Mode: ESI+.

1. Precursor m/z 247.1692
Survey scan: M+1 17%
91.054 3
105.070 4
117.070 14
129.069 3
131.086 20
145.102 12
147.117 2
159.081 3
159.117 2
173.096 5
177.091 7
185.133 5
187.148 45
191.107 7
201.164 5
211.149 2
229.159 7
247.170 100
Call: Ion formula C16H23O2+; adduct and structure open. Confidence 1.00. Observed at 10.1 min. Energy setting: 32.
Peak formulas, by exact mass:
- m/z 91.054 C7H7+ (C9H16O2 lost)
- m/z 105.070 C8H9+ (C8H14O2 lost)
- m/z 117.070 C9H9+ (C7H14O2 lost)
- m/z 129.069 C10H9+ (C6H14O2 lost)
- m/z 131.086 C10H11+ (C6H12O2 lost)
- m/z 145.102 C11H13+ (C5H10O2 lost)
- m/z 147.117 C11H15+ (C5H8O2 lost)
- m/z 159.081 C11H11O+ (C5H12O lost)
- m/z 159.117 C12H15+ (C4H8O2 lost)
- m/z 173.096 C12H13O+ (C4H10O lost)
- m/z 177.091 C11H13O2+ (C5H10 lost)
- m/z 185.133 C14H17+ (C2H6O2 lost)
- m/z 187.148 C14H19+ (C2H4O2 lost)
- m/z 191.107 C12H15O2+ (C4H8 lost)
- m/z 201.164 C15H21+ (CH2O2 lost)
- m/z 211.149 C16H19+ (2 H2O lost)
- m/z 229.159 C16H21O+ (H2O lost)
- m/z 247.170 C16H23O2+ precursor

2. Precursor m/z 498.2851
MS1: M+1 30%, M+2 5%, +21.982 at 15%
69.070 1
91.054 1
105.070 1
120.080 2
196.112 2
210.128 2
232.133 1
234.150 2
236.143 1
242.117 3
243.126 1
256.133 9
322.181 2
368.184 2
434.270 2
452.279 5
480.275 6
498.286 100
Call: Ion formula C29H40NO6+; adduct and structure open. Confidence 0.99. Observed at 10.1 min. Energy setting: 32.
Peak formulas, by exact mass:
- m/z 69.070 C5H9+
- m/z 91.054 C7H7+
- m/z 105.070 C8H9+
- m/z 120.080 C8H10N+
- m/z 196.112 C14H14N+
- m/z 210.128 C15H16N+
- m/z 232.133 C14H18NO2+
- m/z 234.150 C14H20NO2+
- m/z 236.143 C17H18N+
- m/z 243.126 C15H17NO2+•
- m/z 256.133 C16H18NO2+
- m/z 322.181 C21H24NO2+ (C8H16O4 lost)
- m/z 434.270 C28H36NO3+ (CH2O2 + H2O lost)
- m/z 452.279 C28H38NO4+ (CH2O2 lost)
- m/z 480.275 C29H38NO5+ (H2O lost)
- m/z 498.286 C29H40NO6+ precursor

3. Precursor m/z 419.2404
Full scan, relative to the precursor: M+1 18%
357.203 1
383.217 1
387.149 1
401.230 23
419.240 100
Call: Ion C22H36NaO6+, likely [M+Na]+ of C22H36O6; structure open. Confidence 0.97. Observed at 10.1 min. Energy setting: 32.
Candidates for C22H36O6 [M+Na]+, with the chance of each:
- 0.11 CCCCCC1(C=CC2C(O)CC(O)C2CC=CCCCC(=O)O)OCCO1
- 0.06 CC(O)CCC(C)(C)C(O)C=CC1C(O)CC(=O)C1CC=CCCCC(=O)O
- 0.05 16,16-dimethyl-6-keto Prostaglandin E1, CCCCC(C)(C)C(O)C=CC1C(O)CC(=O)C1CC(=O)CCCCC(=O)O
- 0.03 CCCCCC(O)C=CC1C(O)CC(=O)C1CC=CCCCC(=O)OCCO (in silico)
- 0.75 none of these
Peak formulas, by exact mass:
- m/z 401.230 C22H34NaO5+ (H2O lost)
- m/z 419.240 C22H36NaO6+ precursor

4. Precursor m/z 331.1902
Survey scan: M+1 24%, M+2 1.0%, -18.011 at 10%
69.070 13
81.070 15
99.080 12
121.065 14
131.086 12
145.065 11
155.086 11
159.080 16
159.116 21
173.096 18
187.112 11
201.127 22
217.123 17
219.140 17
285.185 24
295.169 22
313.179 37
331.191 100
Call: Ion formula C20H27O4+; adduct and structure open. Confidence 1.00. Observed at 10.1 min. Energy setting: 32.
Peak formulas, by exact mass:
- m/z 69.070 C5H9+
- m/z 81.070 C6H9+
- m/z 99.080 C6H11O+
- m/z 121.065 C8H9O+
- m/z 131.086 C10H11+
- m/z 145.065 C10H9O+ (C10H18O3 lost)
- m/z 155.086 C12H11+ (C8H16O4 lost)
- m/z 159.080 C11H11O+ (C9H16O3 lost)
- m/z 159.116 C12H15+ (C8H12O4 lost)
- m/z 173.096 C12H13O+ (C8H14O3 lost)
- m/z 187.112 C13H15O+ (C7H12O3 lost)
- m/z 201.127 C14H17O+ (C6H10O3 lost)
- m/z 217.123 C14H17O2+ (C6H10O2 lost)
- m/z 285.185 C19H25O2+ (CH2O2 lost)
- m/z 295.169 C20H23O2+ (2 H2O lost)
- m/z 313.179 C20H25O3+ (H2O lost)
- m/z 331.191 C20H27O4+ precursor

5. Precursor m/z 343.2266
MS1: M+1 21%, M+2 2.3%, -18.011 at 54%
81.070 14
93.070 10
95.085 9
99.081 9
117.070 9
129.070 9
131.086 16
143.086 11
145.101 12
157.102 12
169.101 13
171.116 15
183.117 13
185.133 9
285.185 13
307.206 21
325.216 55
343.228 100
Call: Ion formula C22H31O3+; adduct and structure open. Confidence 1.00. Observed at 10.1 min. Energy setting: 32.
Peak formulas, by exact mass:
- m/z 81.070 C6H9+
- m/z 93.070 C7H9+
- m/z 95.085 C7H11+
- m/z 99.081 C6H11O+
- m/z 117.070 C9H9+
- m/z 129.070 C10H9+
- m/z 131.086 C10H11+
- m/z 143.086 C11H11+
- m/z 145.101 C11H13+ (C11H18O3 lost)
- m/z 157.102 C12H13+ (C10H18O3 lost)
- m/z 169.101 C13H13+ (C9H18O3 lost)
- m/z 171.116 C13H15+ (C9H16O3 lost)
- m/z 183.117 C14H15+ (C8H16O3 lost)
- m/z 185.133 C14H17+ (C8H14O3 lost)
- m/z 285.185 C19H25O2+ (C3H6O lost)
- m/z 307.206 C22H27O+ (2 H2O lost)
- m/z 325.216 C22H29O2+ (H2O lost)
- m/z 343.228 C22H31O3+ precursor

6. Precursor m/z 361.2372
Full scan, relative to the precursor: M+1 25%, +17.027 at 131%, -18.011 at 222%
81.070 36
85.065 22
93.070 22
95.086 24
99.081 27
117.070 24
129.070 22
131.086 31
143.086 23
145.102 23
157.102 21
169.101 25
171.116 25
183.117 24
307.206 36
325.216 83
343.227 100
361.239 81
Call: Ion formula C22H33O4+; adduct and structure open. Confidence 1.00. Observed at 10.1 min. Energy setting: 32.
Peak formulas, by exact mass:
- m/z 81.070 C6H9+
- m/z 85.065 C5H9O+
- m/z 93.070 C7H9+
- m/z 95.086 C7H11+
- m/z 99.081 C6H11O+
- m/z 117.070 C9H9+
- m/z 129.070 C10H9+
- m/z 131.086 C10H11+
- m/z 143.086 C11H11+
- m/z 145.102 C11H13+
- m/z 157.102 C12H13+
- m/z 169.101 C13H13+ (C9H20O4 lost)
- m/z 183.117 C14H15+ (C8H18O4 lost)
- m/z 307.206 C22H27O+ (3 H2O lost)
- m/z 325.216 C22H29O2+ (2 H2O lost)
- m/z 343.227 C22H31O3+ (H2O lost)
- m/z 361.239 C22H33O4+ precursor

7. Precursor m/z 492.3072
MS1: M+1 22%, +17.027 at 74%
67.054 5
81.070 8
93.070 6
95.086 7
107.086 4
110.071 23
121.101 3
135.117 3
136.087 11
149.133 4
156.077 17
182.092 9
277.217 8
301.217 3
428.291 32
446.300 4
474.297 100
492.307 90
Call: Ion formula C26H42N3O6+; adduct and structure open. Confidence 0.95. Observed at 10.1 min. Energy setting: 32.
Peak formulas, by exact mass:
- m/z 67.054 C5H7+
- m/z 81.070 C6H9+
- m/z 93.070 C7H9+
- m/z 95.086 C7H11+
- m/z 110.071 C5H8N3+
- m/z 136.087 C7H10N3+
- m/z 156.077 C6H10N3O2+
- m/z 182.092 C8H12N3O2+
- m/z 277.217 C18H29O2+
- m/z 428.291 C25H38N3O3+ (CH2O2 + H2O lost)
- m/z 474.297 C26H40N3O5+ (H2O lost)
- m/z 492.307 C26H42N3O6+ precursor

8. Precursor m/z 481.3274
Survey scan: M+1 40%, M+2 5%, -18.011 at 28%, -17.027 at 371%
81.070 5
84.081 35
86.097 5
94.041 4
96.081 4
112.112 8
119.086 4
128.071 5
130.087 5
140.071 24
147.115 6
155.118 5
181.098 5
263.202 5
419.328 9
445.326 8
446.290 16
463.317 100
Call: Ion formula C26H45N2O6+; adduct and structure open. Confidence 0.98. Observed at 10.1 min. Energy setting: 32.
Peak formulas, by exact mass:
- m/z 81.070 C6H9+
- m/z 84.081 C5H10N+
- m/z 86.097 C5H12N+
- m/z 96.081 C6H10N+
- m/z 112.112 C7H14N+
- m/z 119.086 C9H11+
- m/z 128.071 C6H10NO2+
- m/z 130.087 C6H12NO2+
- m/z 140.071 C7H10NO2+
- m/z 155.118 C8H15N2O+
- m/z 181.098 C9H13N2O2+
- m/z 419.328 C25H43N2O3+ (CH2O3 lost)
- m/z 446.290 C26H40NO5+ (H2O + NH3 lost)
- m/z 463.317 C26H43N2O5+ (H2O lost)

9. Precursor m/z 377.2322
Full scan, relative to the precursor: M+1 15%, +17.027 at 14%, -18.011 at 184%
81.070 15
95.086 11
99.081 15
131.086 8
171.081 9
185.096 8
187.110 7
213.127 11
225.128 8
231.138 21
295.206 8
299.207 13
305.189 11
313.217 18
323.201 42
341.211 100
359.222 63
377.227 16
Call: Ion C22H33O5+, likely [M+H]+ of C22H32O5; structure open. Confidence 0.77. Observed at 10.1 min. Energy setting: 32.
Peak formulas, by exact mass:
- m/z 81.070 C6H9+
- m/z 95.086 C7H11+
- m/z 99.081 C6H11O+
- m/z 131.086 C10H11+
- m/z 171.081 C12H11O+
- m/z 185.096 C13H13O+ (C9H20O4 lost)
- m/z 231.138 C15H19O2+ (C7H14O3 lost)
- m/z 295.206 C21H27O+ (CH6O4 lost)
- m/z 313.217 C21H29O2+ (CH2O2 + H2O lost)
- m/z 323.201 C22H27O2+ (3 H2O lost)
- m/z 341.211 C22H29O3+ (2 H2O lost)
- m/z 359.222 C22H31O4+ (H2O lost)

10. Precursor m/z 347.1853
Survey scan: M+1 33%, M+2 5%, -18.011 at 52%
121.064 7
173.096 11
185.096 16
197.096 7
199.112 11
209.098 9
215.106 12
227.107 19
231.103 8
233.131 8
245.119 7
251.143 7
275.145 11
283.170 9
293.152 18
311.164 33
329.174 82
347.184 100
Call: Ion formula C20H27O5+; adduct and structure open. Confidence 1.00. Observed at 10.1 min. Energy setting: 32.
Peak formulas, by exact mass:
- m/z 121.064 C8H9O+
- m/z 173.096 C12H13O+ (C8H14O4 lost)
- m/z 185.096 C13H13O+ (C7H14O4 lost)
- m/z 197.096 C14H13O+ (C6H14O4 lost)
- m/z 199.112 C14H15O+ (C6H12O4 lost)
- m/z 227.107 C15H15O2+ (C5H12O3 lost)
- m/z 251.143 C18H19O+ (C2H8O4 lost)
- m/z 283.170 C19H23O2+ (CH2O2 + H2O lost)
- m/z 311.164 C20H23O3+ (2 H2O lost)
- m/z 329.174 C20H25O4+ (H2O lost)
- m/z 347.184 C20H27O5+ precursor

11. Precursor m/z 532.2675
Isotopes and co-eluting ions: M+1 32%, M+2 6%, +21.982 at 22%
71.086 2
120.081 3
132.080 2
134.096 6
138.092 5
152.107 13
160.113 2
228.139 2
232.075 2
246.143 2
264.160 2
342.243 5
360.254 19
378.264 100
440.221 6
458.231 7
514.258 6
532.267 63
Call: C25H43NO9P+ fits the precursor and fragments; [M+H]+ of C25H42NO9P. Structure not assigned. Observed at 10.1 min. Energy setting: 32.
Peak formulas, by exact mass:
- m/z 134.096 C9H12N+
- m/z 138.092 C8H12NO+
- m/z 152.107 C9H14NO+
- m/z 342.243 C22H32NO2+ (C3H11O7P lost)
- m/z 360.254 C22H34NO3+ (C3H9O6P lost)
- m/z 378.264 C22H36NO4+ (C3H7O5P lost)
- m/z 440.221 C22H35NO6P+ (C3H8O3 lost)
- m/z 458.231 C22H37NO7P+ (C3H6O2 lost)
- m/z 514.258 C25H41NO8P+ (H2O lost)
- m/z 532.267 C25H43NO9P+ precursor

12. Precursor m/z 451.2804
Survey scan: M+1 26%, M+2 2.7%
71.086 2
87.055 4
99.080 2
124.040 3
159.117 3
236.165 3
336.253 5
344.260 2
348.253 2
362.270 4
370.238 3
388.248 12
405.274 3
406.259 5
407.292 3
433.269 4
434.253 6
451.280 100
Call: Ion C24H39N2O6+, likely [M+H]+ of C24H38N2O6; structure open. Confidence 0.81. Observed at 10.2 min. Energy setting: 32.
Candidates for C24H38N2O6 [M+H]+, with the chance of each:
- 0.14 CCCCCC(=O)C=CC1CCC(=O)C1CCCCCCC(=O)NC(CC(N)=O)C(=O)O (in silico)
- 0.86 none of these
Peak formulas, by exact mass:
- m/z 71.086 C5H11+
- m/z 87.055 C3H7N2O+
- m/z 99.080 C6H11O+
- m/z 124.040 C6H6NO2+
- m/z 159.117 C12H15+
- m/z 236.165 C14H22NO2+
- m/z 336.253 C20H34NO3+ (C4H5NO3 lost)
- m/z 344.260 C22H34NO2+ (C2H5NO4 lost)
- m/z 348.253 C21H34NO3+ (C3H5NO3 lost)
- m/z 362.270 C22H36NO3+ (C2H3NO3 lost)
- m/z 370.238 C23H32NO3+ (CH7NO3 lost)
- m/z 388.248 C23H34NO4+ (CH5NO2 lost)
- m/z 405.274 C23H37N2O4+ (CH2O2 lost)
- m/z 406.259 C23H36NO5+ (CH3NO lost)
- m/z 407.292 C23H39N2O4+ (CO2 lost)
- m/z 434.253 C24H36NO6+ (NH3 lost)
- m/z 451.280 C24H39N2O6+ precursor

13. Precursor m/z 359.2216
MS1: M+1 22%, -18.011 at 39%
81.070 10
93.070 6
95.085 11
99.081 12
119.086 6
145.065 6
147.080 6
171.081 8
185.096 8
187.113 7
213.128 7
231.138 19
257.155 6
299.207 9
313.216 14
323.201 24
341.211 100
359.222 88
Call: Ion formula C22H31O4+; adduct and structure open. Confidence 1.00. Co-elutes with scan 9, which gives this ion as a fragment: possibly formed in the source. Observed at 10.2 min. Energy setting: 32.
Peak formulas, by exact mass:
- m/z 81.070 C6H9+
- m/z 93.070 C7H9+
- m/z 95.085 C7H11+
- m/z 99.081 C6H11O+
- m/z 119.086 C9H11+
- m/z 145.065 C10H9O+
- m/z 147.080 C10H11O+
- m/z 171.081 C12H11O+ (C10H20O3 lost)
- m/z 185.096 C13H13O+ (C9H18O3 lost)
- m/z 187.113 C13H15O+ (C9H16O3 lost)
- m/z 213.128 C15H17O+ (C7H14O3 lost)
- m/z 231.138 C15H19O2+ (C7H12O2 lost)
- m/z 313.216 C21H29O2+ (CH2O2 lost)
- m/z 323.201 C22H27O2+ (2 H2O lost)
- m/z 341.211 C22H29O3+ (H2O lost)
- m/z 359.222 C22H31O4+ precursor

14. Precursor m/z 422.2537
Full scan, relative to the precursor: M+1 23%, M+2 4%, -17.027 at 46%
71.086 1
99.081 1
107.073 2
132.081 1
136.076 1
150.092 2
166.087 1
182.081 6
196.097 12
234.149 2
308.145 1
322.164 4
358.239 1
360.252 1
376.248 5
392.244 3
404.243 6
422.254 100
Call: Ion formula C23H36NO6+; adduct and structure open. Confidence 0.98. Observed at 10.2 min. Energy setting: 32.
Peak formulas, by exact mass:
- m/z 71.086 C5H11+
- m/z 99.081 C6H11O+
- m/z 107.073 C7H9N+•
- m/z 132.081 C9H10N+
- m/z 136.076 C8H10NO+
- m/z 150.092 C9H12NO+
- m/z 166.087 C9H12NO2+
- m/z 182.081 C9H12NO3+
- m/z 196.097 C10H14NO3+
- m/z 234.149 C14H20NO2+ (C9H16O4 lost)
- m/z 358.239 C22H32NO3+ (CH2O2 + H2O lost)
- m/z 376.248 C22H34NO4+ (CH2O2 lost)
- m/z 392.244 C22H34NO5+ (CH2O lost)
- m/z 404.243 C23H34NO5+ (H2O lost)
- m/z 422.254 C23H36NO6+ precursor

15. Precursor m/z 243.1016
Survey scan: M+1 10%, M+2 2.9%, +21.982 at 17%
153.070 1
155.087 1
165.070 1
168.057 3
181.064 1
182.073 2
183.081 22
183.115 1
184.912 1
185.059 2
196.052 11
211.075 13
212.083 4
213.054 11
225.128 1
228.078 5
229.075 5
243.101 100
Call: Ion formula C15H15O3+; adduct and structure open. Confidence 1.00. Observed at 10.2 min. Energy setting: 32.
Peak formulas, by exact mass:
- m/z 153.070 C12H9+ (C3H6O3 lost)
- m/z 165.070 C13H9+ (C2H6O3 lost)
- m/z 168.057 C12H8O+•
- m/z 183.081 C13H11O+ (C2H4O2 lost)
- m/z 185.059 C12H9O2+ (C3H6O lost)
- m/z 196.052 C13H8O2+•
- m/z 211.075 C14H11O2+ (CH4O lost)
- m/z 212.083 C14H12O2+•
- m/z 213.054 C13H9O3+ (C2H6 lost)
- m/z 228.078 C14H12O3+•
- m/z 243.101 C15H15O3+ precursor

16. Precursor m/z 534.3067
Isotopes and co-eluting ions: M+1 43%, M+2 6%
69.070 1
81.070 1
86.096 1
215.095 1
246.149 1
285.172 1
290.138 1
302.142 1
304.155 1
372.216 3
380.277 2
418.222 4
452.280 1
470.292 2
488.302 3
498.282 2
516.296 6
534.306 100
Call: Ion formula C29H44NO8+; adduct and structure open. Confidence 0.93. Observed at 10.2 min. Energy setting: 32.
Peak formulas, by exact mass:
- m/z 69.070 C5H9+
- m/z 81.070 C6H9+
- m/z 86.096 C5H12N+
- m/z 215.095 C13H13NO2+•
- m/z 246.149 C15H20NO2+
- m/z 285.172 C18H23NO2+•
- m/z 304.155 C17H22NO4+
- m/z 372.216 C19H32O7+•
- m/z 418.222 C23H32NO6+ (C6H12O2 lost)
- m/z 452.280 C28H38NO4+ (CH6O4 lost)
- m/z 488.302 C28H42NO6+ (CH2O2 lost)
- m/z 516.296 C29H42NO7+ (H2O lost)
- m/z 534.306 C29H44NO8+ precursor

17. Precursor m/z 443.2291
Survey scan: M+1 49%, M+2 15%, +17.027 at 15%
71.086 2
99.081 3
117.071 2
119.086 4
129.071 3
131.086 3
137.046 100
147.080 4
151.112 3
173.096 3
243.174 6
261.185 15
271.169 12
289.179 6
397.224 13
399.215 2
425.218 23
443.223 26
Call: Tentative composition C23H31N4O5+. Confidence 0.63. Observed at 10.2 min. Energy setting: 32.
Peak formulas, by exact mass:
- m/z 137.046 C5H5N4O+
- m/z 243.174 C17H23O+
- m/z 261.185 C17H25O2+ (C6H6N4O3 lost)
- m/z 271.169 C18H23O2+ (C5H8N4O3 lost)
- m/z 289.179 C18H25O3+ (C5H6N4O2 lost)
- m/z 397.224 C22H29N4O3+ (CH2O2 lost)
- m/z 425.218 C23H29N4O4+ (H2O lost)

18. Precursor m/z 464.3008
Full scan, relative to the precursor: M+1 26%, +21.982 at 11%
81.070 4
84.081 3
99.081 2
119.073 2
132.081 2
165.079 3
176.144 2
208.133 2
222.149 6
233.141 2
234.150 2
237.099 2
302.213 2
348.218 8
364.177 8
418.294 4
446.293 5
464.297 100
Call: Unassigned. Observed at 10.2 min. Energy setting: 32.

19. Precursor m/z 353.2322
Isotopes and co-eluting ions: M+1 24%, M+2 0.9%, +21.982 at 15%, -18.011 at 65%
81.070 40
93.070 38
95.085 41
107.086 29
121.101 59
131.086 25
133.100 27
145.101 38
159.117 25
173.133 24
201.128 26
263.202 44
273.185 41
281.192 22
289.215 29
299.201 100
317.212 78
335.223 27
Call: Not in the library, but it fragments like 16,16-dimethyl Prostaglandin E1 (CCCCC(C)(C)C(O)C=CC1C(O)CC(=O)C1CCCCCCC(=O)O) offset by -30.0470 = -C2H6. Formula C20H32O5, [M+H]+. The scaffold is a hypothesis. Observed at 10.2 min. Energy setting: 32.
Peak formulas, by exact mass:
- m/z 81.070 C6H9+
- m/z 93.070 C7H9+
- m/z 95.085 C7H11+
- m/z 107.086 C8H11+
- m/z 121.101 C9H13+
- m/z 131.086 C10H11+
- m/z 133.100 C10H13+
- m/z 145.101 C11H13+
- m/z 159.117 C12H15+ (C8H18O5 lost)
- m/z 173.133 C13H17+ (C7H16O5 lost)
- m/z 273.185 C18H25O2+ (C2H8O3 lost)
- m/z 299.201 C20H27O2+ (3 H2O lost)
- m/z 317.212 C20H29O3+ (2 H2O lost)
- m/z 335.223 C20H31O4+ (H2O lost)

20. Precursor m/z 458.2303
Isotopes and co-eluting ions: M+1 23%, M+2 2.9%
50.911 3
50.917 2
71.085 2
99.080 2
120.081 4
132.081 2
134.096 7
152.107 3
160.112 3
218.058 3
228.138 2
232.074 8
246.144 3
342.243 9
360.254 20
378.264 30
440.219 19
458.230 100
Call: Formula C22H36NO7P ([M+H]+), rings plus double bonds: 6. No structure assigned. Observed at 10.2 min. Energy setting: 32.
Peak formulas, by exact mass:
- m/z 71.085 C5H11+
- m/z 99.080 C6H11O+
- m/z 120.081 C8H10N+
- m/z 132.081 C9H10N+
- m/z 134.096 C9H12N+
- m/z 152.107 C9H14NO+
- m/z 160.112 C11H14N+
- m/z 218.058 C8H13NO4P+
- m/z 228.138 C15H18NO+
- m/z 232.074 C9H15NO4P+
- m/z 360.254 C22H34NO3+ (H3PO4 lost)
- m/z 378.264 C22H36NO4+ (HPO3 lost)
- m/z 440.219 C22H35NO6P+ (H2O lost)
- m/z 458.230 C22H37NO7P+ precursor

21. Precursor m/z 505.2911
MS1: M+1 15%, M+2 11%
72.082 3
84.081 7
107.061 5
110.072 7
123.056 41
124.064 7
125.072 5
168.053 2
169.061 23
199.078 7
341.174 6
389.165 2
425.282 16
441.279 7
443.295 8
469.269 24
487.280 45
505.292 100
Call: Ion formula C27H41N2O7+; adduct and structure open. Confidence 0.95. Observed at 10.3 min. Energy setting: 32.
Peak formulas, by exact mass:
- m/z 72.082 C4H10N+
- m/z 84.081 C5H10N+
- m/z 107.061 C6H7N2+
- m/z 123.056 C6H7N2O+
- m/z 124.064 C6H8N2O+•
- m/z 125.072 C6H9N2O+
- m/z 169.061 C7H9N2O3+
- m/z 469.269 C27H37N2O5+ (2 H2O lost)
- m/z 487.280 C27H39N2O6+ (H2O lost)
- m/z 505.292 C27H41N2O7+ precursor

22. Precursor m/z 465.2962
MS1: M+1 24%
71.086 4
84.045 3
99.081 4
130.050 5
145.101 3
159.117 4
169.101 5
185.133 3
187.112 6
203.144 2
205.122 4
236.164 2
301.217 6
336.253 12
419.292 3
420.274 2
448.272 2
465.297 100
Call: Tentative composition C25H41N2O6+. Confidence 0.81. Observed at 10.3 min. Energy setting: 32.
Peak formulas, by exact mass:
- m/z 71.086 C5H11+
- m/z 84.045 C4H6NO+
- m/z 99.081 C6H11O+
- m/z 130.050 C5H8NO3+
- m/z 145.101 C11H13+
- m/z 159.117 C12H15+
- m/z 169.101 C13H13+
- m/z 185.133 C14H17+
- m/z 187.112 C13H15O+
- m/z 203.144 C14H19O+
- m/z 205.122 C13H17O2+
- m/z 236.164 C14H22NO2+
- m/z 301.217 C20H29O2+ (C5H12N2O4 lost)
- m/z 336.253 C20H34NO3+ (C5H7NO3 lost)
- m/z 419.292 C24H39N2O4+ (CH2O2 lost)
- m/z 420.274 C24H38NO5+ (CH3NO lost)
- m/z 465.297 C25H41N2O6+ precursor

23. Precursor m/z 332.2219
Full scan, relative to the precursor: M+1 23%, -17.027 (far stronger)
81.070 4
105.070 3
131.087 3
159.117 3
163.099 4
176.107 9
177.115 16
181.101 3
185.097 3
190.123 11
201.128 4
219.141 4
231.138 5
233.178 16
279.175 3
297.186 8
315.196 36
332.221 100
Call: Tentative composition C20H30NO3+. Confidence 0.81. Observed at 10.3 min. Energy setting: 32.
Peak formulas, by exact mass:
- m/z 81.070 C6H9+
- m/z 105.070 C8H9+
- m/z 131.087 C10H11+
- m/z 159.117 C12H15+ (C8H15NO3 lost)
- m/z 163.099 C10H13NO+•
- m/z 176.107 C11H14NO+ (C9H16O2 lost)
- m/z 181.101 C14H13+ (C6H17NO3 lost)
- m/z 185.097 C13H13O+ (C7H17NO2 lost)
- m/z 190.123 C12H16NO+ (C8H14O2 lost)
- m/z 201.128 C14H17O+ (C6H13NO2 lost)
- m/z 231.138 C15H19O2+ (C5H11NO lost)
- m/z 233.178 C15H23NO+•
- m/z 279.175 C20H23O+ (2 H2O + NH3 lost)
- m/z 297.186 C20H25O2+ (H2O + NH3 lost)
- m/z 315.196 C20H27O3+ (NH3 lost)
- m/z 332.221 C20H30NO3+ precursor

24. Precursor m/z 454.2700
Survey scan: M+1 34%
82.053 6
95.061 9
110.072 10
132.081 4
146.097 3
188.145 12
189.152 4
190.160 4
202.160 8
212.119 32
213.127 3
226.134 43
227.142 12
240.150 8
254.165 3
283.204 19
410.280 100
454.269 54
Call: Ion C26H36N3O4+; neutral C26H35N3O4, RDBE 11; structure open. Observed at 10.3 min. Energy setting: 32.
Peak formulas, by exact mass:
- m/z 95.061 C5H7N2+
- m/z 110.072 C5H8N3+
- m/z 132.081 C9H10N+
- m/z 188.145 C13H18N+
- m/z 190.160 C13H20N+
- m/z 202.160 C14H20N+
- m/z 212.119 C13H14N3+
- m/z 226.134 C14H16N3+
- m/z 227.142 C16H19O+
- m/z 240.150 C15H18N3+
- m/z 283.204 C18H25N3+•
- m/z 410.280 C25H36N3O2+ (CO2 lost)
- m/z 454.269 C26H36N3O4+ precursor

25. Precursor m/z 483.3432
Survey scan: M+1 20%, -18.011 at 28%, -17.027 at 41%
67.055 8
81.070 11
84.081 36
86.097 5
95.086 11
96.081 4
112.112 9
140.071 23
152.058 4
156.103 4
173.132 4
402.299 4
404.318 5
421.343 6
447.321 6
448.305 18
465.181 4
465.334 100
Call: Ion formula C26H47N2O6+; adduct and structure open. Confidence 0.98. Observed at 10.3 min. Energy setting: 32.
Peak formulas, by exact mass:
- m/z 67.055 C5H7+
- m/z 81.070 C6H9+
- m/z 84.081 C5H10N+
- m/z 86.097 C5H12N+
- m/z 95.086 C7H11+
- m/z 96.081 C6H10N+
- m/z 112.112 C7H14N+
- m/z 140.071 C7H10NO2+
- m/z 421.343 C25H45N2O3+ (CH2O3 lost)
- m/z 447.321 C26H43N2O4+ (2 H2O lost)
- m/z 448.305 C26H42NO5+ (H2O + NH3 lost)
- m/z 465.334 C26H45N2O5+ (H2O lost)

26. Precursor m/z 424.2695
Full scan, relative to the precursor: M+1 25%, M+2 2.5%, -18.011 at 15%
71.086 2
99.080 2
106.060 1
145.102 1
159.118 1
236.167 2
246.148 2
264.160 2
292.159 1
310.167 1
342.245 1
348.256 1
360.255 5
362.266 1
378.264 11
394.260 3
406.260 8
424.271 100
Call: Ion formula C23H38NO6+; adduct and structure open. Confidence 0.99. Observed at 10.3 min. Energy setting: 32.
Peak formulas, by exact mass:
- m/z 71.086 C5H11+
- m/z 99.080 C6H11O+
- m/z 145.102 C11H13+
- m/z 159.118 C12H15+
- m/z 264.160 C15H22NO3+ (C8H16O3 lost)
- m/z 360.255 C22H34NO3+ (CH2O2 + H2O lost)
- m/z 378.264 C22H36NO4+ (CH2O2 lost)
- m/z 394.260 C22H36NO5+ (CH2O lost)
- m/z 406.260 C23H36NO5+ (H2O lost)
- m/z 424.271 C23H38NO6+ precursor

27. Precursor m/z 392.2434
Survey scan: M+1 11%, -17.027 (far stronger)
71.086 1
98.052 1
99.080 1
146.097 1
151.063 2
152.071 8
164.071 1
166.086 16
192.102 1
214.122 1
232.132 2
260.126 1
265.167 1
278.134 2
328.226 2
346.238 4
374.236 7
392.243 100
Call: Ion formula C22H34NO5+; adduct and structure open. Confidence 1.00. Observed at 10.3 min. Energy setting: 32.
Peak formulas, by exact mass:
- m/z 71.086 C5H11+
- m/z 99.080 C6H11O+
- m/z 146.097 C10H12N+
- m/z 151.063 C8H9NO2+•
- m/z 152.071 C8H10NO2+
- m/z 164.071 C9H10NO2+
- m/z 166.086 C9H12NO2+
- m/z 192.102 C11H14NO2+
- m/z 214.122 C14H16NO+ (C8H18O4 lost)
- m/z 346.238 C21H32NO3+ (CH2O2 lost)
- m/z 392.243 C22H34NO5+ precursor

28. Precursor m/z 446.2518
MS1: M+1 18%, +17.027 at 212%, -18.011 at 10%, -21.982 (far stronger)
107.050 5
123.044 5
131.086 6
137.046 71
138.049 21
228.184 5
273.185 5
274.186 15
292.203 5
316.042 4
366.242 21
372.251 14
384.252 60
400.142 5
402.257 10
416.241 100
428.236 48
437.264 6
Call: Ion formula C23H37NNaO6+; adduct and structure open. This ion alone may not settle the call. Confidence 0.97. Observed at 10.3 min. Energy setting: 32.
Peak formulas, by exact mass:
- m/z 107.050 C7H7O+
- m/z 123.044 C7H7O2+
- m/z 131.086 C10H11+
- m/z 273.185 C18H25O2+ (C5H12NNaO4 lost)
- m/z 292.203 C19H27NNa+ (C4H10O6 lost)
- m/z 366.242 C22H33NNaO2+ (CH4O4 lost)
- m/z 372.251 C21H35NNaO3+ (C2H2O3 lost)
- m/z 384.252 C22H35NNaO3+ (CH2O3 lost)
- m/z 416.241 C22H35NNaO5+ (CH2O lost)

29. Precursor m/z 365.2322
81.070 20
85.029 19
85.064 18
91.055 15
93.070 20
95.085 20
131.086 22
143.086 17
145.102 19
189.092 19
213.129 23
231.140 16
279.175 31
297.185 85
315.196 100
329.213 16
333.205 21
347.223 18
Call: Ion formula C21H33O5+; adduct and structure open. Confidence 0.99. Observed at 10.4 min. Energy setting: 32.
Peak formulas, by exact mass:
- m/z 81.070 C6H9+
- m/z 85.029 C4H5O2+
- m/z 85.064 C5H9O+
- m/z 91.055 C7H7+
- m/z 93.070 C7H9+
- m/z 95.085 C7H11+
- m/z 131.086 C10H11+
- m/z 143.086 C11H11+
- m/z 145.102 C11H13+
- m/z 189.092 C12H13O2+ (C9H20O3 lost)
- m/z 279.175 C20H23O+ (CH10O4 lost)
- m/z 297.185 C20H25O2+ (CH8O3 lost)
- m/z 315.196 C20H27O3+ (CH6O2 lost)
- m/z 333.205 C20H29O4+ (CH4O lost)
- m/z 347.223 C21H31O4+ (H2O lost)

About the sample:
Organism: Homo sapiens
Mass spectrometer: Thermo Q Exactive HF-X Orbitrap
Birth outcome: Live birth
Clinical group: low semen quality
Material: seminal plasma
Sample metadata: seminal quality: LSQ; chromatography: Reversed phase; Acquity UPLC HSS T3 C18 (100 x 2.1mm, 1.8um)
Project: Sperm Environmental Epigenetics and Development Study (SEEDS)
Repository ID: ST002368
